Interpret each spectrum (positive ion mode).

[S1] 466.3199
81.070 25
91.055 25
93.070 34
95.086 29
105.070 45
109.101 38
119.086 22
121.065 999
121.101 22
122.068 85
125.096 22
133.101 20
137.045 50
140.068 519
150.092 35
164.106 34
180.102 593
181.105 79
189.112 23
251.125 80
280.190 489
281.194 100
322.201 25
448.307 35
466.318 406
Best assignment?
Not annotated. Retention time: 3.6 min.

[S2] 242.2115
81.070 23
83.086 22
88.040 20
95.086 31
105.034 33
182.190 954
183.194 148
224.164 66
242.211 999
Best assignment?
C14H28NO2+; most likely C14H27NO2 as [M+H]+. No structure assigned. Confidence 0.93. Retention time: 3.6 min.
Annotated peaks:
182.190: C12H24N+ (loss of C2H4O2)
242.211: C14H28NO2+ (precursor)

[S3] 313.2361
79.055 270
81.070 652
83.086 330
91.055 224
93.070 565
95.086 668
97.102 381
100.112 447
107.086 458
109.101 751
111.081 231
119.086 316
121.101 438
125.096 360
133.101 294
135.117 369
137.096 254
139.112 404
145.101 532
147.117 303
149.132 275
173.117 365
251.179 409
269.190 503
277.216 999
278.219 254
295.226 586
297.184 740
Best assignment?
The ion is C18H33O4+. Confidence 1.00. Retention time: 3.8 min.
Annotated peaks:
79.055: C6H7+
81.070: C6H9+
83.086: C6H11+
91.055: C7H7+
93.070: C7H9+
95.086: C7H11+
97.102: C7H13+
107.086: C8H11+
109.101: C8H13+
111.081: C7H11O+
119.086: C9H11+
125.096: C8H13O+
137.096: C9H13O+
139.112: C9H15O+
145.101: C11H13+
147.117: C11H15+
149.132: C11H17+
173.117: C9H17O3+
277.216: C18H29O2+ (loss of 2 H2O)
295.226: C18H31O3+ (loss of H2O)

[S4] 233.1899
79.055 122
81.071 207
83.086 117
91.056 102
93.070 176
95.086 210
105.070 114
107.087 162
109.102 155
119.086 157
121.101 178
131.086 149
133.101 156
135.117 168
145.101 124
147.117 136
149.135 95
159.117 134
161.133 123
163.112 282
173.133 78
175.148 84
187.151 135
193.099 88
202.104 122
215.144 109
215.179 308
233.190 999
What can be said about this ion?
The ion is C16H25O+. Confidence 1.00. Retention time: 3.8 min.
Annotated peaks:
79.055: C6H7+
83.086: C6H11+
93.070: C7H9+
95.086: C7H11+
105.070: C8H9+
109.102: C8H13+
119.086: C9H11+
131.086: C10H11+
145.101: C11H13+ (loss of C5H12O)
147.117: C11H15+ (loss of C5H10O)
159.117: C12H15+ (loss of C4H10O)
161.133: C12H17+ (loss of C4H8O)
163.112: C11H15O+ (loss of C5H10)
173.133: C13H17+ (loss of C3H8O)
175.148: C13H19+ (loss of C3H6O)
215.179: C16H23+ (loss of H2O)
233.190: C16H25O+ (precursor)

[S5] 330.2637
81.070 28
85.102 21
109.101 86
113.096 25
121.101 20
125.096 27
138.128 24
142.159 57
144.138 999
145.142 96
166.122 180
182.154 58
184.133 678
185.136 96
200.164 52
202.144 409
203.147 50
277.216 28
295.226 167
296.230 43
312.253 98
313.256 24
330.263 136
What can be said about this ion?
The ion is C18H36NO4+. Confidence 0.98. Retention time: 3.5 min.
Annotated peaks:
109.101: C8H13+
142.159: C9H20N+
144.138: C8H18NO+
166.122: C10H16NO+
182.154: C11H20NO+
184.133: C10H18NO2+
200.164: C11H22NO2+
202.144: C10H20NO3+
312.253: C18H34NO3+ (loss of H2O)
330.263: C18H36NO4+ (precursor)

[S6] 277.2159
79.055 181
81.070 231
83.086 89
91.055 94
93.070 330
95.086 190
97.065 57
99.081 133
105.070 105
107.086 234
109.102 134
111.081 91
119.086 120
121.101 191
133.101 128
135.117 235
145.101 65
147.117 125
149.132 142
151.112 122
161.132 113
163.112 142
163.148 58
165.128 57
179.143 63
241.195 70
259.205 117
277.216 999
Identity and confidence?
The ion is C18H29O2+. Confidence 1.00. Co-elutes with S3, which gives this ion as a fragment: possibly formed in the source. Retention time: 3.8 min.
Annotated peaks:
79.055: C6H7+
81.070: C6H9+
83.086: C6H11+
91.055: C7H7+
93.070: C7H9+
95.086: C7H11+
97.065: C6H9O+
99.081: C6H11O+
105.070: C8H9+
107.086: C8H11+
109.102: C8H13+
111.081: C7H11O+
119.086: C9H11+
145.101: C11H13+
147.117: C11H15+
149.132: C11H17+
151.112: C10H15O+
161.132: C12H17+
163.112: C11H15O+
163.148: C12H19+
165.128: C11H17O+
179.143: C12H19O+ (loss of C6H10O)
241.195: C18H25+ (loss of 2 H2O)
259.205: C18H27O+ (loss of H2O)
277.216: C18H29O2+ (precursor)

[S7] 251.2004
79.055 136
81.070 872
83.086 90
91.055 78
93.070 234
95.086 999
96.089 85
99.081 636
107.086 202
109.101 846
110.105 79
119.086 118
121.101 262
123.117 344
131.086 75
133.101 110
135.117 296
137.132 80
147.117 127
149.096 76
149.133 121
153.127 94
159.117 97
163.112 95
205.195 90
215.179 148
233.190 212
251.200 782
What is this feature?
The ion is C16H27O2+. Confidence 1.00. Retention time: 3.8 min.
Annotated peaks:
79.055: C6H7+
81.070: C6H9+
83.086: C6H11+
91.055: C7H7+
93.070: C7H9+
95.086: C7H11+
99.081: C6H11O+
107.086: C8H11+
109.101: C8H13+
119.086: C9H11+
123.117: C9H15+
131.086: C10H11+
137.132: C10H17+
147.117: C11H15+
149.096: C10H13O+
149.133: C11H17+
153.127: C10H17O+ (loss of C6H10O)
163.112: C11H15O+ (loss of C5H12O)
205.195: C15H25+ (loss of CH2O2)
215.179: C16H23+ (loss of 2 H2O)
233.190: C16H25O+ (loss of H2O)
251.200: C16H27O2+ (precursor)

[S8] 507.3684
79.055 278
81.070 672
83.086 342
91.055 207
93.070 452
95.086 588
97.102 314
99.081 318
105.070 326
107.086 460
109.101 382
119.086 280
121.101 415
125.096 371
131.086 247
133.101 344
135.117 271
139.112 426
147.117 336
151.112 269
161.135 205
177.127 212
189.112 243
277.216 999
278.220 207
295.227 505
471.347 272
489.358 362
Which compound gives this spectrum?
The ion is C30H51O6+. Confidence 0.98. Retention time: 3.8 min.
Annotated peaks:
79.055: C6H7+
81.070: C6H9+
83.086: C6H11+
91.055: C7H7+
93.070: C7H9+
95.086: C7H11+
97.102: C7H13+
99.081: C6H11O+
105.070: C8H9+
107.086: C8H11+
109.101: C8H13+
119.086: C9H11+
125.096: C8H13O+
131.086: C10H11+
139.112: C9H15O+
147.117: C11H15+
151.112: C10H15O+
177.127: C12H17O+
189.112: C9H17O4+
277.216: C18H29O2+
295.227: C18H31O3+
471.347: C30H47O4+ (loss of 2 H2O)
489.358: C30H49O5+ (loss of H2O)

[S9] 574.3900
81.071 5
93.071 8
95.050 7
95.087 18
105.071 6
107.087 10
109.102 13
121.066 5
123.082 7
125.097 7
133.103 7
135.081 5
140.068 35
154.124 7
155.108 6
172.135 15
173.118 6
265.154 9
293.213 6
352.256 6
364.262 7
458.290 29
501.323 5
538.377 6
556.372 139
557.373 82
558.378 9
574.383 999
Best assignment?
No annotation. Retention time: 3.5 min.

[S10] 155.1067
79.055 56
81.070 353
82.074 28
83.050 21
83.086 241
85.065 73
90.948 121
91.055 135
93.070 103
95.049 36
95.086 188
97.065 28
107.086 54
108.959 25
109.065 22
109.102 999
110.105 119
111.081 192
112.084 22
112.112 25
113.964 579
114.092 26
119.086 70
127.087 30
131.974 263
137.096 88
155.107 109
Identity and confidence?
The ion is C9H15O2+. Confidence 1.00. Retention time: 3.8 min.
Annotated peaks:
79.055: C6H7+ (loss of C3H8O2)
81.070: C6H9+ (loss of C3H6O2)
83.086: C6H11+ (loss of C3H4O2)
85.065: C5H9O+ (loss of C4H6O)
91.055: C7H7+ (loss of C2H8O2)
93.070: C7H9+ (loss of C2H6O2)
95.086: C7H11+ (loss of C2H4O2)
107.086: C8H11+ (loss of CH4O2)
109.102: C8H13+ (loss of CH2O2)
111.081: C7H11O+ (loss of C2H4O)
119.086: C9H11+ (loss of 2 H2O)
137.096: C9H13O+ (loss of H2O)
155.107: C9H15O2+ (precursor)

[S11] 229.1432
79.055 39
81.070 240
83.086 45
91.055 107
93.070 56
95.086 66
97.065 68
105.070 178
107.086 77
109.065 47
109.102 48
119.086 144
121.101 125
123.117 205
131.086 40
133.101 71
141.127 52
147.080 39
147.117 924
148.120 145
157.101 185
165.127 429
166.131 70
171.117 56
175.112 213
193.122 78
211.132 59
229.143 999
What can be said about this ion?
Level 3: C12H20O4 | [M+H]+ | FA 12:2;O2 or isomer. (fatty acid). Retention time: 3.5 min.
Annotated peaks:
79.055: C6H7+
81.070: C6H9+
83.086: C6H11+
91.055: C7H7+
93.070: C7H9+
95.086: C7H11+
97.065: C6H9O+
105.070: C8H9+
107.086: C8H11+
109.065: C7H9O+
109.102: C8H13+
119.086: C9H11+
123.117: C9H15+
147.117: C11H15+ (loss of CH6O4)
157.101: C12H13+ (loss of H8O4)
165.127: C11H17O+ (loss of CH2O2 + H2O)
175.112: C12H15O+ (loss of 3 H2O)
193.122: C12H17O2+ (loss of 2 H2O)
229.143: C12H21O4+ (precursor)

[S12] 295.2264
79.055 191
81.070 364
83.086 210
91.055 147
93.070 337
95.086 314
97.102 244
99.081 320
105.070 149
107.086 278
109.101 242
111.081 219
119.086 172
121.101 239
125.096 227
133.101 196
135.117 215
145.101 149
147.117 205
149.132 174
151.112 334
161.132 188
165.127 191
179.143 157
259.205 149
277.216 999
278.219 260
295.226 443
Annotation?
The ion is C18H31O3+. Likely class: Fatty Acyls. Confidence 1.00. Retention time: 3.8 min.
Annotated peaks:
79.055: C6H7+
81.070: C6H9+
83.086: C6H11+
91.055: C7H7+
93.070: C7H9+
95.086: C7H11+
97.102: C7H13+
99.081: C6H11O+
105.070: C8H9+
107.086: C8H11+
109.101: C8H13+
111.081: C7H11O+
119.086: C9H11+
125.096: C8H13O+
145.101: C11H13+
147.117: C11H15+
149.132: C11H17+
151.112: C10H15O+
161.132: C12H17+
165.127: C11H17O+
179.143: C12H19O+
259.205: C18H27O+ (loss of 2 H2O)
277.216: C18H29O2+ (loss of H2O)
295.226: C18H31O3+ (precursor)

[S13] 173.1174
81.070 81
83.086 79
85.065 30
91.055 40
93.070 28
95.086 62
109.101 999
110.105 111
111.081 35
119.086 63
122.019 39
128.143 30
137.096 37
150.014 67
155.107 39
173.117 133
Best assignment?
The ion is C9H17O3+. Confidence 1.00. Retention time: 3.8 min.
Annotated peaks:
81.070: C6H9+ (loss of C3H8O3)
83.086: C6H11+ (loss of C3H6O3)
95.086: C7H11+ (loss of C2H6O3)
109.101: C8H13+ (loss of CH2O2 + H2O)
119.086: C9H11+ (loss of 3 H2O)
173.117: C9H17O3+ (precursor)

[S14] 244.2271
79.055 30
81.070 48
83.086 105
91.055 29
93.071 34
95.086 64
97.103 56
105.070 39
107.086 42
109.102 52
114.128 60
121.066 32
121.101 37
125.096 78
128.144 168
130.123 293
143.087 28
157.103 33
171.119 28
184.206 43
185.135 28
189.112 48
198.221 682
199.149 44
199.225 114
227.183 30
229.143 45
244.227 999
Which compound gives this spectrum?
C14H30NO2+; most likely C14H29NO2 as [M+H]+. No structure assigned. Confidence 0.97. Retention time: 3.5 min.
Possible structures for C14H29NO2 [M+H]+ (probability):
CCCCCCCCNC(C(=O)O)C(C)CC, p=0.18
2-Amino-tetradecanoic acid, CCCCCCCCCCCCC(N)C(=O)O, p=0.17
CCCCCCNC(CCCCCC)C(=O)O (in silico), p=0.06
4-methyl-2-(octylamino)pentanoic acid, CCCCCCCCNC(CC(C)C)C(=O)O, p=0.06
other, p=0.53
Annotated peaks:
81.070: C6H9+
83.086: C6H11+
95.086: C7H11+
105.070: C8H9+
107.086: C8H11+
109.102: C8H13+
114.128: C7H16N+
125.096: C8H13O+
128.144: C8H18N+
130.123: C7H16NO+
184.206: C12H26N+ (loss of C2H4O2)
198.221: C13H28N+ (loss of CH2O2)
244.227: C14H30NO2+ (precursor)

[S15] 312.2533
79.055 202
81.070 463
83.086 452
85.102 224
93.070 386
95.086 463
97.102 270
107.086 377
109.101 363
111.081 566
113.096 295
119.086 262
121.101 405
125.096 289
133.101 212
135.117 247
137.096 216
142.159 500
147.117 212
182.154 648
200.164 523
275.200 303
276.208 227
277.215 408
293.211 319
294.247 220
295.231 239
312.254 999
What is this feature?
The ion is C18H34NO3+. Confidence 1.00. Retention time: 3.5 min.
Annotated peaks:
79.055: C6H7+
81.070: C6H9+
83.086: C6H11+
85.102: C6H13+
93.070: C7H9+
95.086: C7H11+
97.102: C7H13+
107.086: C8H11+
109.101: C8H13+
111.081: C7H11O+
113.096: C7H13O+
119.086: C9H11+
125.096: C8H13O+
137.096: C9H13O+
147.117: C11H15+
182.154: C11H20NO+
200.164: C11H22NO2+
276.208: C18H28O2+•
312.254: C18H34NO3+ (precursor)

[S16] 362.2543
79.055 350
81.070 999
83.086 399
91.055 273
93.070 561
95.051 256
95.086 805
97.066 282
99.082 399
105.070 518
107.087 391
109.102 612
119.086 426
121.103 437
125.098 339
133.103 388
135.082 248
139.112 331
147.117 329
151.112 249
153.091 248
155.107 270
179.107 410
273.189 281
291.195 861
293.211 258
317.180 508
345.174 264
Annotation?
The ion is C18H36NO6+. Confidence 1.00. Retention time: 3.8 min.
Annotated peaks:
79.055: C6H7+
81.070: C6H9+
83.086: C6H11+
91.055: C7H7+
93.070: C7H9+
95.086: C7H11+
105.070: C8H9+
109.102: C8H13+
119.086: C9H11+
139.112: C9H15O+
147.117: C11H15+
151.112: C10H15O+
153.091: C9H13O2+
155.107: C9H15O2+
179.107: C11H15O2+
291.195: C18H27O3+ (loss of H9NO3)

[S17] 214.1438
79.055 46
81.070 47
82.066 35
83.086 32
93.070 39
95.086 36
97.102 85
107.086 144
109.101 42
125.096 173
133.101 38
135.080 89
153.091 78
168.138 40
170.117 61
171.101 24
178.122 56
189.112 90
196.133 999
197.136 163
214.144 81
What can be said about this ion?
The ion is C11H20NO3+. Confidence 1.00. Retention time: 3.7 min.
Annotated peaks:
79.055: C6H7+
81.070: C6H9+
97.102: C7H13+
107.086: C8H11+
109.101: C8H13+
125.096: C8H13O+ (loss of C3H7NO2)
135.080: C9H11O+ (loss of C2H9NO2)
153.091: C9H13O2+ (loss of C2H7NO)
170.117: C9H16NO2+ (loss of C2H4O)
178.122: C11H16NO+ (loss of 2 H2O)
196.133: C11H18NO2+ (loss of H2O)
214.144: C11H20NO3+ (precursor)

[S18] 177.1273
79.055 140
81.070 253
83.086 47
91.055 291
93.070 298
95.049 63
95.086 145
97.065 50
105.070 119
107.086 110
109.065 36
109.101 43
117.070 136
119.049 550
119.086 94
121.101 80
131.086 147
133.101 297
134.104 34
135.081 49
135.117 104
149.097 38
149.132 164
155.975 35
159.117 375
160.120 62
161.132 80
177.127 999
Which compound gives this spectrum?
The ion is C12H17O+. Confidence 1.00. Retention time: 3.8 min.
Annotated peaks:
79.055: C6H7+ (loss of C6H10O)
81.070: C6H9+ (loss of C6H8O)
83.086: C6H11+ (loss of C6H6O)
91.055: C7H7+ (loss of C5H10O)
93.070: C7H9+ (loss of C5H8O)
95.049: C6H7O+ (loss of C6H10)
95.086: C7H11+ (loss of C5H6O)
97.065: C6H9O+ (loss of C6H8)
105.070: C8H9+ (loss of C4H8O)
107.086: C8H11+ (loss of C4H6O)
109.065: C7H9O+ (loss of C5H8)
109.101: C8H13+ (loss of C4H4O)
117.070: C9H9+ (loss of C3H8O)
119.049: C8H7O+ (loss of C4H10)
119.086: C9H11+ (loss of C3H6O)
131.086: C10H11+ (loss of C2H6O)
135.081: C9H11O+ (loss of C3H6)
149.097: C10H13O+ (loss of C2H4)
149.132: C11H17+ (loss of CO)
159.117: C12H15+ (loss of H2O)
177.127: C12H17O+ (precursor)

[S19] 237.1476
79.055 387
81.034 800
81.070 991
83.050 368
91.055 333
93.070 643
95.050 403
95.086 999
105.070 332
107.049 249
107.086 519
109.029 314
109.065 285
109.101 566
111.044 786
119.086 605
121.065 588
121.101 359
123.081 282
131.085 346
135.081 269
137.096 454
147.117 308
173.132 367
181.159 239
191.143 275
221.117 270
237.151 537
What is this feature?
Level 3: related to the [M+H]+ ion of 8-[3-oxo-2-[(E)-pent-2-enyl]cyclopenten-1-yl]octanoic acid, CCC=CCC1=C(CCCCCCCC(=O)O)CCC1=O, with -C4H8 (-56.0626 Da). So [M+H]+ of C14H20O3. The formula is firmer than the structure. Retention time: 3.5 min.
Annotated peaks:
79.055: C6H7+
81.034: C5H5O+
81.070: C6H9+
91.055: C7H7+
93.070: C7H9+
95.050: C6H7O+
95.086: C7H11+
105.070: C8H9+
107.049: C7H7O+
107.086: C8H11+
109.065: C7H9O+
109.101: C8H13+
119.086: C9H11+
121.065: C8H9O+
123.081: C8H11O+
131.085: C10H11+
135.081: C9H11O+
137.096: C9H13O+
147.117: C11H15+ (loss of C3H6O3)
173.132: C13H17+ (loss of CH2O2 + H2O)
191.143: C13H19O+ (loss of CH2O2)
237.151: C14H21O3+ (precursor)

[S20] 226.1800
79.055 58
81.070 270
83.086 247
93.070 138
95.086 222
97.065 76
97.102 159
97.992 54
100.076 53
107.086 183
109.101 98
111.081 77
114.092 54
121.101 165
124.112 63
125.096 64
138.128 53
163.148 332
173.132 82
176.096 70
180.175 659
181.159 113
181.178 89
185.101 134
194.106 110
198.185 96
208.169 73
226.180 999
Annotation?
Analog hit: Brassylic acid | O=C(O)CCCCCCCCCCCC(=O)O | [M+H-H2O]+ | delta -0.9840 | +HN -O. That gives C13H24NO2+. The formula is firmer than the structure. Retention time: 3.7 min.
Annotated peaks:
79.055: C6H7+
81.070: C6H9+
83.086: C6H11+
93.070: C7H9+
95.086: C7H11+
97.065: C6H9O+
97.102: C7H13+
100.076: C5H10NO+
107.086: C8H11+
109.101: C8H13+
111.081: C7H11O+
114.092: C6H12NO+
124.112: C8H14N+
125.096: C8H13O+
138.128: C9H16N+ (loss of C4H8O2)
163.148: C12H19+ (loss of CH5NO2)
173.132: C13H17+ (loss of 2 H2O + NH3)
180.175: C12H22N+ (loss of CH2O2)
181.159: C12H21O+ (loss of CH3NO)
208.169: C13H22NO+ (loss of H2O)
226.180: C13H24NO2+ (precursor)

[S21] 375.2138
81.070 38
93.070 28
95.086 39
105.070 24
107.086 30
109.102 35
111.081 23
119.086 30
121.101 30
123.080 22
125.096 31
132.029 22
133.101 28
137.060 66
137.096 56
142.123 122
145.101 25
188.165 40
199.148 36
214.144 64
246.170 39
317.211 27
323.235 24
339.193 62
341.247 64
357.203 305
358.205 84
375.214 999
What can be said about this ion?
The ion is C20H32NaO5+. Confidence 0.97. Retention time: 3.6 min.
Possible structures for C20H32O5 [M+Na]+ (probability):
Thromboxane A2, CCCCCC(O)C=CC1OC2CC(O2)C1CC=CCCCC(=O)O, p=0.10
15-keto Prostaglandin E1, CCCCCC(=O)C=CC1C(O)CC(=O)C1CCCCCCC(=O)O, p=0.06
15-keto-PGF2alpha (LMFA03010026), CCCCCC(=O)C=CC1C(O)CC(O)C1CC=CCCCC(=O)O, p=0.04
other, p=0.80
Annotated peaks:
81.070: C6H9+
93.070: C7H9+
95.086: C7H11+
105.070: C8H9+
107.086: C8H11+
109.102: C8H13+
111.081: C7H11O+
119.086: C9H11+
123.080: C8H11O+
125.096: C8H13O+
137.060: C8H9O2+
137.096: C9H13O+
145.101: C11H13+
199.148: C15H19+
317.211: C20H29O3+ (loss of H3NaO2)
357.203: C20H30NaO4+ (loss of H2O)
375.214: C20H32NaO5+ (precursor)

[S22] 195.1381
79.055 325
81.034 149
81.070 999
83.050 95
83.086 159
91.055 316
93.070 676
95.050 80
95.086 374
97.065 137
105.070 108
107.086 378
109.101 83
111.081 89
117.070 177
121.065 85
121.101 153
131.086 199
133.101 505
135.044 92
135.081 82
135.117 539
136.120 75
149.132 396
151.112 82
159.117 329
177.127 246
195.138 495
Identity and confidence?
The ion is C12H19O2+. Confidence 1.00. Retention time: 3.7 min.
Annotated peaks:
79.055: C6H7+
81.034: C5H5O+
81.070: C6H9+
83.050: C5H7O+
83.086: C6H11+
91.055: C7H7+
93.070: C7H9+
95.050: C6H7O+
95.086: C7H11+
97.065: C6H9O+ (loss of C6H10O)
105.070: C8H9+ (loss of C4H10O2)
107.086: C8H11+ (loss of C4H8O2)
109.101: C8H13+ (loss of C4H6O2)
111.081: C7H11O+ (loss of C5H8O)
117.070: C9H9+ (loss of C3H10O2)
121.065: C8H9O+ (loss of C4H10O)
131.086: C10H11+ (loss of C2H8O2)
135.081: C9H11O+ (loss of C3H8O)
149.132: C11H17+ (loss of CH2O2)
151.112: C10H15O+ (loss of C2H4O)
159.117: C12H15+ (loss of 2 H2O)
177.127: C12H17O+ (loss of H2O)
195.138: C12H19O2+ (precursor)

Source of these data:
Organism listed for the study: Homo sapiens
Mass spectrometer: Q Exactive
Preparation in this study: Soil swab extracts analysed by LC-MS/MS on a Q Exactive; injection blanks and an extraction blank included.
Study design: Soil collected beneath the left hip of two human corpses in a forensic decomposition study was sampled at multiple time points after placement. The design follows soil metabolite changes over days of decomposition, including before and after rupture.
This injection: time: 16 days since placement; treatment: corpse decomposition; setting: pine forest; material: soil beneath corpse left hip; health: post rupture
Title: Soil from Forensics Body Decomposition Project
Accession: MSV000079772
